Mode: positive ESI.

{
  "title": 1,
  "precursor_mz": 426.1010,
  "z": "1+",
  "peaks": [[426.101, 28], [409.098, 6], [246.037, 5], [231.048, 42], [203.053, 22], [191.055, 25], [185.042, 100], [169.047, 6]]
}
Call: Ion C16H21NNaO11+, likely [M+Na]+ of C16H21NO11; structure open. Likely class: Organooxygen compounds. (p = 0.96). Retention 122 s.
Chance of each structure for C16H21NO11 [M+Na]+: COc1ccc2c(c1OC)OC(OC1OC(CO)C(O)C(O)C1O)C(=O)N2O: 0.46; COc1ccc2c(c1)OC(O)(C1(O)C(O)OC(CO)C(O)C1O)C(=O)N2OC: 0.05; COc1cc2c(cc1OC)N(O)C(=O)C(OC1OC(CO)C(O)C(O)C1O)O2 (in silico): 0.04; COc1c(CO)ccc2c1OC(OC1OC(CO)C(O)C(O)C1O)C(=O)N2O: 0.04; something else: 0.41
Peaks: 169.047 C6H10NaO4+; 185.042 C6H10NaO5+; 191.055 C7H11O6+; 203.053 C6H12NaO6+; 231.048 C7H12NaO7+; 246.037 C10H9NNaO5+; 426.101 precursor

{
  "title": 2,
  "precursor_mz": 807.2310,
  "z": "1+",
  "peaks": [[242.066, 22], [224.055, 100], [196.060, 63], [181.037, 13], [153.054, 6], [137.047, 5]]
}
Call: Composition C32H43N2O22+; not identified further. Likely class: Organooxygen compounds. (p = 0.93). Retention 123 s.
Chance of each structure for C16H21NO11 [2M+H]+: COc1ccc2c(c1OC)OC(OC1OC(CO)C(O)C(O)C1O)C(=O)N2O: 0.30; something else: 0.70
Peaks: 153.054 C8H9O3+; 181.037 C8H7NO4+•; 196.060 C9H10NO4+; 224.055 C10H10NO5+; 242.066 C10H12NO6+

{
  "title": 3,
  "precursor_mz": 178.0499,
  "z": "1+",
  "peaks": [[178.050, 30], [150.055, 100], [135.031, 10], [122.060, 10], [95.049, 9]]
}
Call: Ion C9H8NO3+, likely [M+H]+ of C9H7NO3; structure open. (p = 0.82). Retention 125 s.
Chance of each structure for C9H7NO3 [M+H]+: 5-Methoxyisatin, COc1ccc2c(c1)C(=O)C(=O)N2: 0.18; something else: 0.82
Peaks: 95.049 C6H7O+; 122.060 C7H8NO+; 150.055 C8H8NO2+; 178.050 precursor

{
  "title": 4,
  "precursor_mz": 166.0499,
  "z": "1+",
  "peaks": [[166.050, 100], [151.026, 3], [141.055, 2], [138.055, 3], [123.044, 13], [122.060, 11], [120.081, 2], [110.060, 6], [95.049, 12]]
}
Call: Formula C8H7NO3, ion [M+H]+. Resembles Coixol (COc1ccc2[nH]c(=O)oc2c1) but not peak for peak; possibly an isomer. Belongs to Organoheterocyclic compounds > Benzoxazoles. Retention 128 s.
Peaks: 95.049 C6H7O+; 110.060 C6H8NO+; 122.060 C7H8NO+; 123.044 C7H7O2+; 138.055 C7H8NO2+; 151.026 C7H5NO3+•; 166.050 precursor

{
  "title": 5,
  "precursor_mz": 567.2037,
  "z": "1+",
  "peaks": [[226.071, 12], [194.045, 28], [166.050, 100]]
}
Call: Ion C22H35N2O15+, likely [M+NH4]+ of C22H31NO15; structure open. Likely class: Benzoxazines. (p = 0.99). Retention 129 s.
Chance of each structure for C22H31NO15 [M+NH4]+: COc1ccc2c(c1)OC(OC1OC(CO)C(O)C(OC3OC(CO)C(O)C(O)C3O)C1O)C(=O)N2OC (in silico): 0.07; COc1ccc2c(c1)OC(OC1OC(COC3OC(CO)C(O)C(O)C3O)C(O)C(O)C1O)C(=O)N2OC (in silico): 0.05; COc1ccc2c(c1)OC(OC1OC(CO)C(OC3OC(CO)C(O)C(O)C3O)C(O)C1O)C(=O)N2OC (in silico): 0.04; something else: 0.84
Peaks: 166.050 C8H8NO3+; 194.045 C9H8NO4+; 226.071 C10H12NO5+

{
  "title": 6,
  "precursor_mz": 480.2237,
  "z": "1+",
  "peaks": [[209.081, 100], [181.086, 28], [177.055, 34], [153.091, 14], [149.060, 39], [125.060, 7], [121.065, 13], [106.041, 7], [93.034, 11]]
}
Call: Ion C24H34NO9+, likely [M+NH4]+ of C24H30O9; structure open. (p = 0.97). Retention 142 s.
Peaks: 93.034 C6H5O+; 121.065 C8H9O+; 125.060 C7H9O2+; 149.060 C9H9O2+; 153.091 C9H13O2+; 177.055 C10H9O3+; 181.086 C10H13O3+; 209.081 C11H13O4+

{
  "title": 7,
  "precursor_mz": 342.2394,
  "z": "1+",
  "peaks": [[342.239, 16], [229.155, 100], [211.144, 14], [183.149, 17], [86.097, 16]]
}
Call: C17H31N3O4, seen as [M+H]+. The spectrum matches diprotin A, CCC(C)C(N)C(=O)N1CCCC1C(=O)NC(C(=O)O)C(C)CC (MSI level 2). Regioisomers cannot be ruled out by MS2. Retention 142 s.
Peaks: 86.097 C5H12N+; 183.149 C10H19N2O+; 211.144 C11H19N2O2+; 229.155 C11H21N2O3+; 342.239 precursor

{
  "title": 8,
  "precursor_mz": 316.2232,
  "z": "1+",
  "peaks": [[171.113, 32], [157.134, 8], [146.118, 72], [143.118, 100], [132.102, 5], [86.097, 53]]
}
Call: Ion C15H30N3O4+, likely [M+H]+ of C15H29N3O4; structure open. (p = 0.99). Retention 144 s.
Peaks: 86.097 C5H12N+; 132.102 C6H14NO2+; 143.118 C7H15N2O+; 146.118 C7H16NO2+; 157.134 C8H17N2O+; 171.113 C8H15N2O2+

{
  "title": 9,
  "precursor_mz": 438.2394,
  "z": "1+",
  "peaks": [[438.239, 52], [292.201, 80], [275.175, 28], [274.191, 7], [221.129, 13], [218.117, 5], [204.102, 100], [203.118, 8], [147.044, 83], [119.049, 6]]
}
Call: Level 3: C25H31N3O4 | [M+H]+ | Dicoumaroyl Spermidine or isomer | O=C(C=Cc1ccc(O)cc1)NCCCCNCCCNC(=O)C=Cc1ccc(O)cc1. Retention 147 s.
Peaks: 119.049 C8H7O+; 147.044 C9H7O2+; 203.118 C12H15N2O+; 204.102 C12H14NO2+; 221.129 C12H17N2O2+; 274.191 C16H24N3O+; 275.175 C16H23N2O2+; 292.201 C16H26N3O2+; 438.239 precursor

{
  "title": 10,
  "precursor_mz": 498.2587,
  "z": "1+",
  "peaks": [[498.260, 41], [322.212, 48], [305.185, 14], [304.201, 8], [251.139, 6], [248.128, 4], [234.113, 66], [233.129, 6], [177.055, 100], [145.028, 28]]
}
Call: [M+H]+ of Di-feruloyl-spermidine (C27H35N3O6); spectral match. C(=O)(C=Cc1ccc(O)c(OC)c1)NCCCNCCCCNC(=O)C=Cc1ccc(O)c(OC)c1. Class: Phenols. Retention 153 s.
Peaks: 145.028 C9H5O2+; 177.055 C10H9O3+ feruloyl acylium; 234.113 C13H16NO3+ (piece *CCCNC(=O)C=Cc1ccc(O)c(OC)c1); 305.185 C17H25N2O3+; 322.212 C17H28N3O3+; 498.260 precursor

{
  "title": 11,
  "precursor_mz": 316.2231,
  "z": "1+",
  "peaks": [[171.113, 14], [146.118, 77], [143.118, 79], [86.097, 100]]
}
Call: Ion C15H30N3O4+, likely [M+H]+ of C15H29N3O4; structure open. (p = 0.99). Retention 166 s.
Peaks: 86.097 C5H12N+; 143.118 C7H15N2O+; 146.118 C7H16NO2+; 171.113 C8H15N2O2+

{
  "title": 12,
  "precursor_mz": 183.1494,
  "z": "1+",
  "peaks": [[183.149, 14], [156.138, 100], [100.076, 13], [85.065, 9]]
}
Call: Ion C10H19N2O+, likely [M+H]+ of C10H18N2O; structure open. (p = 0.99). Retention 173 s.
Peaks: 85.065 C5H9O+; 100.076 C5H10NO+; 156.138 C9H18NO+; 183.149 precursor

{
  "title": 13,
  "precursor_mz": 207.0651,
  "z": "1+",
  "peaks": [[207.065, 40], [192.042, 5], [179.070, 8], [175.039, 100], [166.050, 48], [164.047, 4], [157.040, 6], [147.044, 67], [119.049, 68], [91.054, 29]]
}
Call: Composition C11H11O4+; not identified further. Likely class: Cinnamic acids and derivatives. (p = 1.00). Retention 178 s.
Peaks: 91.054 C7H7+; 119.049 C8H7O+; 147.044 C9H7O2+; 175.039 C10H7O3+; 179.070 C10H11O3+; 207.065 precursor

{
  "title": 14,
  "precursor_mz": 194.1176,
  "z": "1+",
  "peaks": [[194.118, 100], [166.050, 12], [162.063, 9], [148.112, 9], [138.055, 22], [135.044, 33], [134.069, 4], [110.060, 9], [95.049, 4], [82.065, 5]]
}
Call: Composition C11H16NO2+; not identified further. May be an in-source fragment. (p = 1.00). Retention 184 s.
Peaks: 82.065 C5H8N+; 95.049 C6H7O+; 110.060 C6H8NO+; 135.044 C8H7O2+; 138.055 C7H8NO2+; 148.112 C10H14N+; 194.118 precursor

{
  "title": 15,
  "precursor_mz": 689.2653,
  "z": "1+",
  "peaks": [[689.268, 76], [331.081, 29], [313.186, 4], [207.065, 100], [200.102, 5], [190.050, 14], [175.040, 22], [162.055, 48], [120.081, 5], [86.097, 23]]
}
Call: No annotation. Retention 189 s.

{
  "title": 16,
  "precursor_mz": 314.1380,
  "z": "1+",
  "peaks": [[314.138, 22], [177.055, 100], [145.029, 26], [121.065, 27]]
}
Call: C18H19NO4, seen as [M+H]+. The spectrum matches feruloyltyramine, c1cc(O)c(OC)cc1C=CC(=O)NCCc1ccc(O)cc1 (MSI level 2). Compound class: Benzenoids / Phenols. Retention 190 s.
Peaks: 121.065 C8H9O+ (piece *CCc1ccc(O)cc1); 145.029 C9H5O2+; 177.055 C10H9O3+ feruloyl acylium; 314.138 precursor

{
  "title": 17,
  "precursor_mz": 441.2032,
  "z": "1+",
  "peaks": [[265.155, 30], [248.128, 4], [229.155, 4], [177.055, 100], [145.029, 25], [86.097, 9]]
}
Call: Level 3: C24H28N2O6 | [M+H]+ | Diferuloyl putrescine or isomer | COc1cc(C=CC(=O)NCCCCNC(=O)C=Cc2ccc(O)c(OC)c2)ccc1O. Class: Benzenoids / Phenols. Retention 198 s.
Peaks: 145.029 C9H5O2+; 177.055 C10H9O3+; 248.128 C14H18NO3+; 265.155 C14H21N2O3+

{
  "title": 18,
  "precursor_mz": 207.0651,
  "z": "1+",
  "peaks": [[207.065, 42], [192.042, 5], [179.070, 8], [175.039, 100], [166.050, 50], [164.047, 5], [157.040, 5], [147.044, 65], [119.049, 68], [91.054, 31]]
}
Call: Composition C11H11O4+; not identified further. Likely class: Cinnamic acids and derivatives. (p = 1.00). Retention 202 s.
Peaks: 91.054 C7H7+; 119.049 C8H7O+; 147.044 C9H7O2+; 175.039 C10H7O3+; 179.070 C10H11O3+; 207.065 precursor

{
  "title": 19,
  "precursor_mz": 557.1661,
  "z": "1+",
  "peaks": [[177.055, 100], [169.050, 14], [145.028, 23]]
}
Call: Composition C28H29O12+; not identified further. Likely class: Cinnamic acids and derivatives. (p = 0.91). Retention 214 s.
Peaks: 145.028 C9H5O2+; 169.050 C8H9O4+; 177.055 C10H9O3+

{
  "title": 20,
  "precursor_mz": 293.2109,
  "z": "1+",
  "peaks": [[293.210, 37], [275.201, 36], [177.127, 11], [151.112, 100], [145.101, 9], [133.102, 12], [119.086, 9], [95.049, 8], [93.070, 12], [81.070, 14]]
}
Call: Composition C18H29O3+; not identified further. (p = 1.00). Retention 216 s.
Peaks: 81.070 C6H9+; 93.070 C7H9+; 95.049 C6H7O+; 119.086 C9H11+; 133.102 C10H13+; 145.101 C11H13+; 151.112 C10H15O+; 177.127 C12H17O+; 275.201 C18H27O2+; 293.210 precursor

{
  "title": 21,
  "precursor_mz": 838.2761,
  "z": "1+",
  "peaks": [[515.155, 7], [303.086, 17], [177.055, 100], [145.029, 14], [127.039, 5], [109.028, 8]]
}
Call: [M+NH4]+ of C38H44O20: Smiglaside C (Not validated), COc1cc(C=CC(=O)OCC2OC(CO)(OC3OC(COC(C)=O)C(OC(C)=O)C(O)C3OC(C)=O)C(OC(=O)C=Cc3ccc(O)c(OC)c3)C2O)ccc1O, or an isomer much like it. Likely class: Carboxylic acids and derivatives. (p = 0.99). Retention 224 s.
Chance of each structure for C38H44O20 [M+NH4]+: Smiglaside C (Not validated), COc1cc(C=CC(=O)OCC2OC(CO)(OC3OC(COC(C)=O)C(OC(C)=O)C(O)C3OC(C)=O)C(OC(=O)C=Cc3ccc(O)c(OC)c3)C2O)ccc1O: 0.35; COc1cc(C=CC(=O)OCC2OC(COC(C)=O)(OC3OC(COC(C)=O)C(O)C(O)C3O)C(OC(=O)C=Cc3ccc(O)c(OC)c3)C2OC(C)=O)ccc1O: 0.03; something else: 0.62
Peaks: 109.028 C6H5O2+; 127.039 C6H7O3+; 145.029 C9H5O2+; 177.055 C10H9O3+; 303.086 C16H15O6+; 515.155 C26H27O11+

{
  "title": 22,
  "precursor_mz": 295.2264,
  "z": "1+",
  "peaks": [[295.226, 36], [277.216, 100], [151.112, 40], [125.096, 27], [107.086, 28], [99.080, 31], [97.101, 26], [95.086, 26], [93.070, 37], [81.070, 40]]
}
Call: Composition C18H31O3+; not identified further. May be an in-source fragment. (p = 1.00). Retention 225 s.
Peaks: 81.070 C6H9+; 93.070 C7H9+; 95.086 C7H11+; 97.101 C7H13+; 99.080 C6H11O+; 107.086 C8H11+; 125.096 C8H13O+; 151.112 C10H15O+; 277.216 C18H29O2+; 295.226 precursor

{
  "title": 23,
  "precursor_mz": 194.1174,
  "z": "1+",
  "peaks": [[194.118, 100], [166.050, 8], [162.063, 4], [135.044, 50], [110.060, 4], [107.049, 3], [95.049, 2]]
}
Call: Composition C11H16NO2+; not identified further. (p = 1.00). Retention 238 s.
Peaks: 95.049 C6H7O+; 107.049 C7H7O+; 110.060 C6H8NO+; 135.044 C8H7O2+; 194.118 precursor

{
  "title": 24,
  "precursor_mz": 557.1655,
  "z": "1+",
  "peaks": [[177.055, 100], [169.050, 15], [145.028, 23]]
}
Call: Composition C28H29O12+; not identified further. Likely class: Cinnamic acids and derivatives. (p = 0.91). Retention 249 s.
Peaks: 145.028 C9H5O2+; 169.050 C8H9O4+; 177.055 C10H9O3+

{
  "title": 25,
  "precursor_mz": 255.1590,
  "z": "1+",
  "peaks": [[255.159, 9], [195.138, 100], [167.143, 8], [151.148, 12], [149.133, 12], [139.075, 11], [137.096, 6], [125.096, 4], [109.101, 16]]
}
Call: Composition C14H23O4+; not identified further. (p = 0.99). Retention 250 s.
Peaks: 109.101 C8H13+; 125.096 C8H13O+; 137.096 C9H13O+; 139.075 C8H11O2+; 149.133 C11H17+; 151.148 C11H19+; 167.143 C11H19O+; 195.138 C12H19O2+; 255.159 precursor

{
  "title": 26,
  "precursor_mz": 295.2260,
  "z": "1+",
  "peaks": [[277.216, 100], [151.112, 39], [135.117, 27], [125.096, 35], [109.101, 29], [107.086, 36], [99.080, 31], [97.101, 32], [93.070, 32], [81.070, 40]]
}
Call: Ion C18H31O3+, likely [M+H]+ of C18H30O3; structure open. (p = 0.71). Retention 258 s.
Peaks: 81.070 C6H9+; 93.070 C7H9+; 97.101 C7H13+; 99.080 C6H11O+; 107.086 C8H11+; 109.101 C8H13+; 125.096 C8H13O+; 135.117 C10H15+; 151.112 C10H15O+; 277.216 C18H29O2+

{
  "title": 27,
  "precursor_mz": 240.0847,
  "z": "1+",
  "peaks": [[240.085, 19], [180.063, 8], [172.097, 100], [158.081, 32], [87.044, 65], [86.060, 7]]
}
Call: Ion C9H15NNaO5+, likely [M+Na]+ of C9H15NO5; structure open. This ion alone may not settle the call. (p = 0.90). Retention 261 s.
Peaks: 86.060 C4H8NO+; 87.044 C4H7O2+; 158.081 C7H12NO3+; 172.097 C8H14NO3+; 180.063 C7H11NNaO3+; 240.085 precursor

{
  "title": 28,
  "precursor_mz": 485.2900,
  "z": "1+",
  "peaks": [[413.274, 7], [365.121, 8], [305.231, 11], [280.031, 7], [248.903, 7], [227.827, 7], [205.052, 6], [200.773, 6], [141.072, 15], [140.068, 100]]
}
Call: Unknown. Retention 262 s.

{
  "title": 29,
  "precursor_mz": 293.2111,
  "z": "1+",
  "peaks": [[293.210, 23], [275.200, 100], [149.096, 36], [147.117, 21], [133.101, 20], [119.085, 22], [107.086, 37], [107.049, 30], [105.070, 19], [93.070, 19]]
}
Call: Composition C18H29O3+; not identified further. Likely class: Fatty Acyls. (p = 1.00). Retention 273 s.
Peaks: 93.070 C7H9+; 105.070 C8H9+; 107.049 C7H7O+; 107.086 C8H11+; 119.085 C9H11+; 133.101 C10H13+; 147.117 C11H15+; 149.096 C10H13O+; 275.200 C18H27O2+; 293.210 precursor

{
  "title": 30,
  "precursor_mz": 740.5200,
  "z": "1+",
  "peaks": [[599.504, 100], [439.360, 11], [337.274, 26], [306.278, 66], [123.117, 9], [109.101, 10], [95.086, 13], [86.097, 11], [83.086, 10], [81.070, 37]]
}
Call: PE 36:4, C41H74NO8P, [M+H]+; phosphatidylethanolamine by its class-specific fragments. Retention 286 s.
Peaks: 81.070 C6H9+; 83.086 C6H11+; 95.086 C7H11+; 109.101 C8H13+; 123.117 C9H15+; 306.278 C20H36NO+; 337.274 C21H37O3+; 599.504 C39H67O4+

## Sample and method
Organism: Zea mays, Bacillus subtilis
Acquired on: Q-Exactive
Preparation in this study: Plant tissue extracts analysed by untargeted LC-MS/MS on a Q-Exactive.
Material: seed
Time: time point T4
Project: Corn Time Laps II
